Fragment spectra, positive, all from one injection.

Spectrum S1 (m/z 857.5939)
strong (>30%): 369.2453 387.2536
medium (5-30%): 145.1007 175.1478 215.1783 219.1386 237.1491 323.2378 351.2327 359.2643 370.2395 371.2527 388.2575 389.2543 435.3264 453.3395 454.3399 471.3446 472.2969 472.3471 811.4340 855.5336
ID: Unknown. tR 285 s.

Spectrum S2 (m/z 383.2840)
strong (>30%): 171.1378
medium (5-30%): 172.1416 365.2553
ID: Unknown. tR 292 s.

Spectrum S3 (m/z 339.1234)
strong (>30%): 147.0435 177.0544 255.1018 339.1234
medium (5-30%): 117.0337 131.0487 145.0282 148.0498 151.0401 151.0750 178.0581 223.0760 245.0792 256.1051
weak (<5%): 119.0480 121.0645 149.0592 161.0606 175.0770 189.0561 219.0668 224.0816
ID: [M+H]+, C20H18O5, COc1cc(C=CC(=O)CC(=O)C=Cc2ccc(O)cc2)ccc1O, Demethoxycurcumin [level 2]. tR 299 s.
Peak formulas, by exact mass: 119.0480 C8H7O+; 121.0645 C8H9O+; 131.0487 C9H7O+; 145.0282 C9H5O2+; 147.0435 C9H7O2+ coumaroyl acylium; 149.0592 C9H9O2+; 151.0750 C9H11O2+; 177.0544 C10H9O3+ feruloyl acylium; 255.1018 C16H15O3+ (C4H4O2 lost); 339.1234 C20H19O5+ (precursor)

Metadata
Source: Homo sapiens
Acquired on: maXis impact HD
Preparation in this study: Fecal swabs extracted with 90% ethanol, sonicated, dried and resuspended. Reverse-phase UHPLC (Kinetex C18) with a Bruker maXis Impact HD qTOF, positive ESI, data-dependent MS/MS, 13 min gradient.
Extract: 90% ethanol-water
Method: reverse-phase C18 LC-MS, maXis Impact HD qTOF
Material: stool (fecal swab)
Study: American Gut Phase 1 - Metabolomics
MassIVE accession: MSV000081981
